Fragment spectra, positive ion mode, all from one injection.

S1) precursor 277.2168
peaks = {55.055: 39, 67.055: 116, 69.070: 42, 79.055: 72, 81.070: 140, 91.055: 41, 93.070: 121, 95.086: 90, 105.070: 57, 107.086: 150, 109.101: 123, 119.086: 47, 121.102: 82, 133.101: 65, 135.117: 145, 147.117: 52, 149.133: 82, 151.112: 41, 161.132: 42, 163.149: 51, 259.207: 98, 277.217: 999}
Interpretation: Composition C18H29O2+; not identified further. Eluted at 610 s.
Peak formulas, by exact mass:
- m/z 55.055 C4H7+
- m/z 67.055 C5H7+
- m/z 69.070 C5H9+
- m/z 79.055 C6H7+
- m/z 81.070 C6H9+
- m/z 91.055 C7H7+
- m/z 93.070 C7H9+
- m/z 95.086 C7H11+
- m/z 105.070 C8H9+
- m/z 107.086 C8H11+
- m/z 109.101 C8H13+
- m/z 119.086 C9H11+
- m/z 121.102 C9H13+
- m/z 133.101 C10H13+
- m/z 135.117 C10H15+
- m/z 147.117 C11H15+
- m/z 149.133 C11H17+
- m/z 151.112 C10H15O+
- m/z 161.132 C12H17+
- m/z 163.149 C12H19+
- m/z 259.207 C18H27O+ loss of H2O
- m/z 277.217 C18H29O2+ (precursor)

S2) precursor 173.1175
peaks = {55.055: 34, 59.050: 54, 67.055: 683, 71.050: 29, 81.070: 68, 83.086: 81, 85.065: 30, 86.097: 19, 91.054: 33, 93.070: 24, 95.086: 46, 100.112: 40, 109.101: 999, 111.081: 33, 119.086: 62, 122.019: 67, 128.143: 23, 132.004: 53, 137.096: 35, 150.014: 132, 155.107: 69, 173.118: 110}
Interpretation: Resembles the [M+H]+ spectrum of FA 9:2 (m/z 155.1067); the precursor differs by +H2O. That gives C9H17O3+. Likely change: water added: a hydrated form, or a less dehydrated ion of the same compound. Treat the relationship as a lead only. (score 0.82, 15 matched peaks). Eluted at 633 s.
Peak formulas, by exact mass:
- m/z 55.055 C4H7+
- m/z 59.050 C3H7O+
- m/z 67.055 C5H7+
- m/z 71.050 C4H7O+
- m/z 81.070 C6H9+ loss of C3H8O3
- m/z 83.086 C6H11+ loss of C3H6O3
- m/z 85.065 C5H9O+ loss of C4H8O2
- m/z 91.054 C7H7+ loss of C2H10O3
- m/z 93.070 C7H9+ loss of C2H8O3
- m/z 95.086 C7H11+ loss of C2H6O3
- m/z 109.101 C8H13+ loss of CH2O2 + H2O
- m/z 111.081 C7H11O+ loss of C2H6O2
- m/z 119.086 C9H11+ loss of 3 H2O
- m/z 137.096 C9H13O+ loss of 2 H2O
- m/z 155.107 C9H15O2+ loss of H2O
- m/z 173.118 C9H17O3+ (precursor)

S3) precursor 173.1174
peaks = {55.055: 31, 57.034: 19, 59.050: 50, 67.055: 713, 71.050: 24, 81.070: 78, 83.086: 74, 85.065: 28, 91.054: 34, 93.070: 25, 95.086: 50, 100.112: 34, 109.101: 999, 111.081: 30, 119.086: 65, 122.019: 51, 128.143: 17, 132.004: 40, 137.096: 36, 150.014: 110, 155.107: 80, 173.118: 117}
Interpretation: Level 3: related to FA 9:2, with +H2O (+18.0106 Da). Ion formula C9H17O3+. Probably water added: a hydrated form, or a less dehydrated ion of the same compound; the site is not known. The link is tentative. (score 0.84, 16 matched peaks). Eluted at 625 s.
Peak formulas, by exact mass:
- m/z 55.055 C4H7+
- m/z 57.034 C3H5O+
- m/z 59.050 C3H7O+
- m/z 67.055 C5H7+
- m/z 71.050 C4H7O+
- m/z 81.070 C6H9+ loss of C3H8O3
- m/z 83.086 C6H11+ loss of C3H6O3
- m/z 85.065 C5H9O+ loss of C4H8O2
- m/z 91.054 C7H7+ loss of C2H10O3
- m/z 93.070 C7H9+ loss of C2H8O3
- m/z 95.086 C7H11+ loss of C2H6O3
- m/z 109.101 C8H13+ loss of CH2O2 + H2O
- m/z 111.081 C7H11O+ loss of C2H6O2
- m/z 119.086 C9H11+ loss of 3 H2O
- m/z 137.096 C9H13O+ loss of 2 H2O
- m/z 155.107 C9H15O2+ loss of H2O
- m/z 173.118 C9H17O3+ (precursor)

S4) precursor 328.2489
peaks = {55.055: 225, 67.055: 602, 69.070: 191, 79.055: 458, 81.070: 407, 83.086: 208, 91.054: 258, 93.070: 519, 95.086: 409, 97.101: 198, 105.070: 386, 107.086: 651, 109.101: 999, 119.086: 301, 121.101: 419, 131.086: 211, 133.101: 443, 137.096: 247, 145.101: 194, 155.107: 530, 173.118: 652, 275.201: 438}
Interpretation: Composition C18H34NO4+; not identified further. Eluted at 609 s.
Peak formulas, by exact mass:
- m/z 55.055 C4H7+
- m/z 67.055 C5H7+
- m/z 69.070 C5H9+
- m/z 79.055 C6H7+
- m/z 81.070 C6H9+
- m/z 83.086 C6H11+
- m/z 91.054 C7H7+
- m/z 93.070 C7H9+
- m/z 95.086 C7H11+
- m/z 97.101 C7H13+
- m/z 105.070 C8H9+
- m/z 107.086 C8H11+
- m/z 109.101 C8H13+
- m/z 119.086 C9H11+
- m/z 121.101 C9H13+
- m/z 131.086 C10H11+
- m/z 133.101 C10H13+
- m/z 137.096 C9H13O+
- m/z 145.101 C11H13+
- m/z 155.107 C9H15O2+
- m/z 173.118 C9H17O3+
- m/z 275.201 C18H27O2+ loss of 2 H2O + NH3

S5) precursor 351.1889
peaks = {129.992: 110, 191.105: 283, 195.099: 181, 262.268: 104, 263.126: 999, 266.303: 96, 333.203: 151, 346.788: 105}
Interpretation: Unknown. Eluted at 634 s.

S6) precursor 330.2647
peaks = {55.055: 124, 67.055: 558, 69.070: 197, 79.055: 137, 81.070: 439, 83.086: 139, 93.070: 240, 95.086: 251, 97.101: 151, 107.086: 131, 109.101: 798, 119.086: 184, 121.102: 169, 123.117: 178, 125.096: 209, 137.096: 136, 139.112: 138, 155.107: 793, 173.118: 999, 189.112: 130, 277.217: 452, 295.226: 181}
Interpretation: Composition C18H36NO4+; not identified further. Eluted at 624 s.
Peak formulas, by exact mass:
- m/z 55.055 C4H7+
- m/z 67.055 C5H7+
- m/z 69.070 C5H9+
- m/z 79.055 C6H7+
- m/z 81.070 C6H9+
- m/z 83.086 C6H11+
- m/z 93.070 C7H9+
- m/z 95.086 C7H11+
- m/z 97.101 C7H13+
- m/z 107.086 C8H11+
- m/z 109.101 C8H13+
- m/z 119.086 C9H11+
- m/z 121.102 C9H13+
- m/z 123.117 C9H15+
- m/z 125.096 C8H13O+
- m/z 137.096 C9H13O+
- m/z 139.112 C9H15O+
- m/z 155.107 C9H15O2+
- m/z 173.118 C9H17O3+
- m/z 189.112 C9H17O4+
- m/z 277.217 C18H29O2+ loss of 2 H2O + NH3

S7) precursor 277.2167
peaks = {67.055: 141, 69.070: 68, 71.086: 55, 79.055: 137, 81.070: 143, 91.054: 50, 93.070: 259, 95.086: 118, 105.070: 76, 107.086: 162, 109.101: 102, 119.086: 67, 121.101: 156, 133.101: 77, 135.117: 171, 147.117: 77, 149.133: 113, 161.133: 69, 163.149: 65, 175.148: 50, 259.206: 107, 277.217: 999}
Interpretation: Composition C18H29O2+; not identified further. Eluted at 615 s.
Peak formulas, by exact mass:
- m/z 67.055 C5H7+
- m/z 69.070 C5H9+
- m/z 71.086 C5H11+
- m/z 79.055 C6H7+
- m/z 81.070 C6H9+
- m/z 91.054 C7H7+
- m/z 93.070 C7H9+
- m/z 95.086 C7H11+
- m/z 105.070 C8H9+
- m/z 107.086 C8H11+
- m/z 109.101 C8H13+
- m/z 119.086 C9H11+
- m/z 121.101 C9H13+
- m/z 133.101 C10H13+
- m/z 135.117 C10H15+
- m/z 147.117 C11H15+
- m/z 149.133 C11H17+
- m/z 161.133 C12H17+
- m/z 163.149 C12H19+
- m/z 175.148 C13H19+
- m/z 259.206 C18H27O+ loss of H2O
- m/z 277.217 C18H29O2+ (precursor)

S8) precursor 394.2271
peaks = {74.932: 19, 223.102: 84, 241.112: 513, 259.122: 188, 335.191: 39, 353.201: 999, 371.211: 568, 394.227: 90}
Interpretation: No annotation. Eluted at 622 s.

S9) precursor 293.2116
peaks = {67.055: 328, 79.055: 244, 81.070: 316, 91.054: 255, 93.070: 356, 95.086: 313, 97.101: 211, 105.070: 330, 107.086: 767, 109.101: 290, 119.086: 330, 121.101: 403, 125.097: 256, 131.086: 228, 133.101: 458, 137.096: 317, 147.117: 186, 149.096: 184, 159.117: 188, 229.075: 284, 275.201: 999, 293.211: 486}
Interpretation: Composition C18H29O3+; not identified further. Class: Fatty Acyls. Eluted at 610 s.
Peak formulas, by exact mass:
- m/z 67.055 C5H7+
- m/z 79.055 C6H7+
- m/z 81.070 C6H9+
- m/z 91.054 C7H7+
- m/z 93.070 C7H9+
- m/z 95.086 C7H11+
- m/z 97.101 C7H13+
- m/z 105.070 C8H9+
- m/z 107.086 C8H11+
- m/z 109.101 C8H13+
- m/z 119.086 C9H11+
- m/z 121.101 C9H13+
- m/z 125.097 C8H13O+
- m/z 131.086 C10H11+
- m/z 133.101 C10H13+
- m/z 137.096 C9H13O+
- m/z 147.117 C11H15+
- m/z 149.096 C10H13O+
- m/z 159.117 C12H15+
- m/z 275.201 C18H27O2+ loss of H2O
- m/z 293.211 C18H29O3+ (precursor)

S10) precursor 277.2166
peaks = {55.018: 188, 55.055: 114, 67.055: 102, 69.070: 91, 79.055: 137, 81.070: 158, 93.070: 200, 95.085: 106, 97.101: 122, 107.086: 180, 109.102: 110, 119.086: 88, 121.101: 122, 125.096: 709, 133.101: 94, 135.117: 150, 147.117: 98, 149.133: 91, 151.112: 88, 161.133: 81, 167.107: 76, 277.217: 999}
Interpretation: Composition C18H29O2+; not identified further. Eluted at 630 s.
Peak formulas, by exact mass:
- m/z 55.018 C3H3O+
- m/z 55.055 C4H7+
- m/z 67.055 C5H7+
- m/z 69.070 C5H9+
- m/z 79.055 C6H7+
- m/z 81.070 C6H9+
- m/z 93.070 C7H9+
- m/z 95.085 C7H11+
- m/z 97.101 C7H13+
- m/z 107.086 C8H11+
- m/z 109.102 C8H13+
- m/z 119.086 C9H11+
- m/z 121.101 C9H13+
- m/z 125.096 C8H13O+
- m/z 133.101 C10H13+
- m/z 135.117 C10H15+
- m/z 147.117 C11H15+
- m/z 149.133 C11H17+
- m/z 151.112 C10H15O+
- m/z 161.133 C12H17+
- m/z 167.107 C10H15O2+
- m/z 277.217 C18H29O2+ (precursor)

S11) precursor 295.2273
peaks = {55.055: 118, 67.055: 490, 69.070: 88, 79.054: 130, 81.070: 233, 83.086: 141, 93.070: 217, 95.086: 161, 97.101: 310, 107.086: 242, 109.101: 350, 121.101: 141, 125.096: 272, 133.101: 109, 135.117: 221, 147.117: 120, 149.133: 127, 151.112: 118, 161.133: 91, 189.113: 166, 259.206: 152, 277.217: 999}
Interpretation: Composition C18H31O3+; not identified further. Eluted at 608 s.
Peak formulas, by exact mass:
- m/z 55.055 C4H7+
- m/z 67.055 C5H7+
- m/z 69.070 C5H9+
- m/z 79.054 C6H7+
- m/z 81.070 C6H9+
- m/z 83.086 C6H11+
- m/z 93.070 C7H9+
- m/z 95.086 C7H11+
- m/z 97.101 C7H13+
- m/z 107.086 C8H11+
- m/z 109.101 C8H13+
- m/z 121.101 C9H13+
- m/z 125.096 C8H13O+
- m/z 133.101 C10H13+
- m/z 135.117 C10H15+
- m/z 147.117 C11H15+
- m/z 149.133 C11H17+
- m/z 151.112 C10H15O+
- m/z 161.133 C12H17+
- m/z 259.206 C18H27O+ loss of 2 H2O
- m/z 277.217 C18H29O2+ loss of H2O

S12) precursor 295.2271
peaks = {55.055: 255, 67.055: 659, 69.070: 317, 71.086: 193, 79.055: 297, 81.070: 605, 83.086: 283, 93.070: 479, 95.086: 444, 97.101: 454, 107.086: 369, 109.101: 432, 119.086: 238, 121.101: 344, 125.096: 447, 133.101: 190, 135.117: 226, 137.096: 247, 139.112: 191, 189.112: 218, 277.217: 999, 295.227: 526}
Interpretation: Composition C18H31O3+; not identified further. Eluted at 627 s.
Peak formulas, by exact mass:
- m/z 55.055 C4H7+
- m/z 67.055 C5H7+
- m/z 69.070 C5H9+
- m/z 71.086 C5H11+
- m/z 79.055 C6H7+
- m/z 81.070 C6H9+
- m/z 83.086 C6H11+
- m/z 93.070 C7H9+
- m/z 95.086 C7H11+
- m/z 97.101 C7H13+
- m/z 107.086 C8H11+
- m/z 109.101 C8H13+
- m/z 119.086 C9H11+
- m/z 121.101 C9H13+
- m/z 125.096 C8H13O+
- m/z 133.101 C10H13+
- m/z 135.117 C10H15+
- m/z 137.096 C9H13O+
- m/z 139.112 C9H15O+
- m/z 277.217 C18H29O2+ loss of H2O
- m/z 295.227 C18H31O3+ (precursor)

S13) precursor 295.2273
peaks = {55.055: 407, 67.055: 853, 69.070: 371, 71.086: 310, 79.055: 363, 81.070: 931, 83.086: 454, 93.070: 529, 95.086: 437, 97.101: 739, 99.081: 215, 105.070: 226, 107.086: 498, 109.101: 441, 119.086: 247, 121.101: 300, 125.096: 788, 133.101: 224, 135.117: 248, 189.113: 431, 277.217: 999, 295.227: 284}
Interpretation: Composition C18H31O3+; not identified further. Eluted at 615 s.
Peak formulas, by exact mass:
- m/z 55.055 C4H7+
- m/z 67.055 C5H7+
- m/z 69.070 C5H9+
- m/z 71.086 C5H11+
- m/z 79.055 C6H7+
- m/z 81.070 C6H9+
- m/z 83.086 C6H11+
- m/z 93.070 C7H9+
- m/z 95.086 C7H11+
- m/z 97.101 C7H13+
- m/z 99.081 C6H11O+
- m/z 105.070 C8H9+
- m/z 107.086 C8H11+
- m/z 109.101 C8H13+
- m/z 119.086 C9H11+
- m/z 121.101 C9H13+
- m/z 125.096 C8H13O+
- m/z 133.101 C10H13+
- m/z 135.117 C10H15+
- m/z 277.217 C18H29O2+ loss of H2O
- m/z 295.227 C18H31O3+ (precursor)

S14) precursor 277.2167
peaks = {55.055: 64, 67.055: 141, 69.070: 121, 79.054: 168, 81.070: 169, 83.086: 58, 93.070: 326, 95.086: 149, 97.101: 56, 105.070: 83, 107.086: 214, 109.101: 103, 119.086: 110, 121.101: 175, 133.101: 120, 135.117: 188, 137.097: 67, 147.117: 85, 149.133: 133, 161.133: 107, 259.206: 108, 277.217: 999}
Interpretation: Composition C18H29O2+; not identified further. Eluted at 623 s.
Peak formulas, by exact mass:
- m/z 55.055 C4H7+
- m/z 67.055 C5H7+
- m/z 69.070 C5H9+
- m/z 79.054 C6H7+
- m/z 81.070 C6H9+
- m/z 83.086 C6H11+
- m/z 93.070 C7H9+
- m/z 95.086 C7H11+
- m/z 97.101 C7H13+
- m/z 105.070 C8H9+
- m/z 107.086 C8H11+
- m/z 109.101 C8H13+
- m/z 119.086 C9H11+
- m/z 121.101 C9H13+
- m/z 133.101 C10H13+
- m/z 135.117 C10H15+
- m/z 137.097 C9H13O+
- m/z 147.117 C11H15+
- m/z 149.133 C11H17+
- m/z 161.133 C12H17+
- m/z 259.206 C18H27O+ loss of H2O
- m/z 277.217 C18H29O2+ (precursor)

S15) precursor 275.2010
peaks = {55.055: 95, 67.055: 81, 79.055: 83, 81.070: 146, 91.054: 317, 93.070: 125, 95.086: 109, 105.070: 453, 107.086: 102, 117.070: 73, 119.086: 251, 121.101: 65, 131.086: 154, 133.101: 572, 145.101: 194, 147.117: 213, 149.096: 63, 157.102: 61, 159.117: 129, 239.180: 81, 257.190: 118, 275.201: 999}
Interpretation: Composition C18H27O2+; not identified further. Class: Fatty Acyls. May be an in-source fragment. Eluted at 610 s.
Peak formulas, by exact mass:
- m/z 55.055 C4H7+
- m/z 67.055 C5H7+
- m/z 79.055 C6H7+
- m/z 81.070 C6H9+
- m/z 91.054 C7H7+
- m/z 93.070 C7H9+
- m/z 95.086 C7H11+
- m/z 105.070 C8H9+
- m/z 107.086 C8H11+
- m/z 117.070 C9H9+
- m/z 119.086 C9H11+
- m/z 121.101 C9H13+
- m/z 131.086 C10H11+
- m/z 133.101 C10H13+
- m/z 145.101 C11H13+
- m/z 147.117 C11H15+
- m/z 149.096 C10H13O+
- m/z 157.102 C12H13+
- m/z 159.117 C12H15+
- m/z 239.180 C18H23+ loss of 2 H2O
- m/z 257.190 C18H25O+ loss of H2O
- m/z 275.201 C18H27O2+ (precursor)

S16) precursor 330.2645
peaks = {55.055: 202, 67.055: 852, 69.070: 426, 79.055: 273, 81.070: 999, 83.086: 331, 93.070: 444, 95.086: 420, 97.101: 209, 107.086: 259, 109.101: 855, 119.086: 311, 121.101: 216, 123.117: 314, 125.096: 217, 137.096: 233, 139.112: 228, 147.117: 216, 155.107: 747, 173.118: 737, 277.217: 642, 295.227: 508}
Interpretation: Composition C18H36NO4+; not identified further. Eluted at 614 s.
Peak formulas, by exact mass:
- m/z 55.055 C4H7+
- m/z 67.055 C5H7+
- m/z 69.070 C5H9+
- m/z 79.055 C6H7+
- m/z 81.070 C6H9+
- m/z 83.086 C6H11+
- m/z 93.070 C7H9+
- m/z 95.086 C7H11+
- m/z 97.101 C7H13+
- m/z 107.086 C8H11+
- m/z 109.101 C8H13+
- m/z 119.086 C9H11+
- m/z 121.101 C9H13+
- m/z 123.117 C9H15+
- m/z 125.096 C8H13O+
- m/z 137.096 C9H13O+
- m/z 139.112 C9H15O+
- m/z 147.117 C11H15+
- m/z 155.107 C9H15O2+
- m/z 173.118 C9H17O3+
- m/z 277.217 C18H29O2+ loss of 2 H2O + NH3
- m/z 295.227 C18H31O3+ loss of H2O + NH3

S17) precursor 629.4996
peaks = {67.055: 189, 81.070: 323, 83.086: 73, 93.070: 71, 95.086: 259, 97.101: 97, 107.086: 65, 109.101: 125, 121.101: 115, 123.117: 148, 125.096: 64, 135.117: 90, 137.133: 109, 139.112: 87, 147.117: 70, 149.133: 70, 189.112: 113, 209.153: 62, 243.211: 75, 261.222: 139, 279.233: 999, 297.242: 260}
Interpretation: Composition C36H69O8+; not identified further. Eluted at 628 s.
Peak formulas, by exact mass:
- m/z 67.055 C5H7+
- m/z 81.070 C6H9+
- m/z 83.086 C6H11+
- m/z 93.070 C7H9+
- m/z 95.086 C7H11+
- m/z 97.101 C7H13+
- m/z 107.086 C8H11+
- m/z 109.101 C8H13+
- m/z 121.101 C9H13+
- m/z 123.117 C9H15+
- m/z 125.096 C8H13O+
- m/z 135.117 C10H15+
- m/z 137.133 C10H17+
- m/z 139.112 C9H15O+
- m/z 147.117 C11H15+
- m/z 149.133 C11H17+
- m/z 189.112 C9H17O4+
- m/z 209.153 C13H21O2+
- m/z 243.211 C18H27+
- m/z 261.222 C18H29O+
- m/z 279.233 C18H31O2+
- m/z 297.242 C18H33O3+

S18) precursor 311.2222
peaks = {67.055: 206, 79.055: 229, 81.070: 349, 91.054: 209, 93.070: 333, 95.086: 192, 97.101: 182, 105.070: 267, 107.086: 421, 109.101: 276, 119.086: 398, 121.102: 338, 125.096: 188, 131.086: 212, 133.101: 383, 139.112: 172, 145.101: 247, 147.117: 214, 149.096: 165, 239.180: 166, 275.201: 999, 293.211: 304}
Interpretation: Composition C18H31O4+; not identified further. Eluted at 609 s.
Peak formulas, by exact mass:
- m/z 67.055 C5H7+
- m/z 79.055 C6H7+
- m/z 81.070 C6H9+
- m/z 91.054 C7H7+
- m/z 93.070 C7H9+
- m/z 95.086 C7H11+
- m/z 97.101 C7H13+
- m/z 105.070 C8H9+
- m/z 107.086 C8H11+
- m/z 109.101 C8H13+
- m/z 119.086 C9H11+
- m/z 121.102 C9H13+
- m/z 125.096 C8H13O+
- m/z 131.086 C10H11+
- m/z 133.101 C10H13+
- m/z 139.112 C9H15O+
- m/z 145.101 C11H13+
- m/z 147.117 C11H15+
- m/z 149.096 C10H13O+
- m/z 239.180 C18H23+ loss of H8O4
- m/z 275.201 C18H27O2+ loss of 2 H2O
- m/z 293.211 C18H29O3+ loss of H2O

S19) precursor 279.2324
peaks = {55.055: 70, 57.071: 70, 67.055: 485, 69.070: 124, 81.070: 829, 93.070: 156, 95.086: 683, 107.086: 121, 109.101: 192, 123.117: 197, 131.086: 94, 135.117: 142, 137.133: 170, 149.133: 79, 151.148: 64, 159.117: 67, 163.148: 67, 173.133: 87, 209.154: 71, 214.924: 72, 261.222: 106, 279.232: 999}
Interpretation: Composition C18H31O2+; not identified further. Class: Fatty Acyls. Eluted at 618 s.
Peak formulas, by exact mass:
- m/z 55.055 C4H7+
- m/z 57.071 C4H9+
- m/z 67.055 C5H7+
- m/z 69.070 C5H9+
- m/z 81.070 C6H9+
- m/z 93.070 C7H9+
- m/z 95.086 C7H11+
- m/z 107.086 C8H11+
- m/z 109.101 C8H13+
- m/z 123.117 C9H15+
- m/z 131.086 C10H11+
- m/z 135.117 C10H15+
- m/z 137.133 C10H17+
- m/z 149.133 C11H17+
- m/z 151.148 C11H19+
- m/z 163.148 C12H19+
- m/z 209.154 C13H21O2+ loss of C5H10
- m/z 261.222 C18H29O+ loss of H2O
- m/z 279.232 C18H31O2+ (precursor)

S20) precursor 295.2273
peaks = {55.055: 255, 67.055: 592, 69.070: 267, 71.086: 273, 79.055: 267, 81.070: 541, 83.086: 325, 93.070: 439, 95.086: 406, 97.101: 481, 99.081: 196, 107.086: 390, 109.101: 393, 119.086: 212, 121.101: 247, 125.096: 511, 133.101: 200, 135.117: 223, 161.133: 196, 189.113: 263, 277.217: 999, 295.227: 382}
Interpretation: Composition C18H31O3+; not identified further. Eluted at 632 s.
Peak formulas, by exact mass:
- m/z 55.055 C4H7+
- m/z 67.055 C5H7+
- m/z 69.070 C5H9+
- m/z 71.086 C5H11+
- m/z 79.055 C6H7+
- m/z 81.070 C6H9+
- m/z 83.086 C6H11+
- m/z 93.070 C7H9+
- m/z 95.086 C7H11+
- m/z 97.101 C7H13+
- m/z 99.081 C6H11O+
- m/z 107.086 C8H11+
- m/z 109.101 C8H13+
- m/z 119.086 C9H11+
- m/z 121.101 C9H13+
- m/z 125.096 C8H13O+
- m/z 133.101 C10H13+
- m/z 135.117 C10H15+
- m/z 161.133 C12H17+
- m/z 277.217 C18H29O2+ loss of H2O
- m/z 295.227 C18H31O3+ (precursor)

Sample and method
Acquired on: Q Exactive
Extract: methanol-water 1:1
Method: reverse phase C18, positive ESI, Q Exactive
Material: Tomato
Dataset: Burger ingredients common human diet
Tags: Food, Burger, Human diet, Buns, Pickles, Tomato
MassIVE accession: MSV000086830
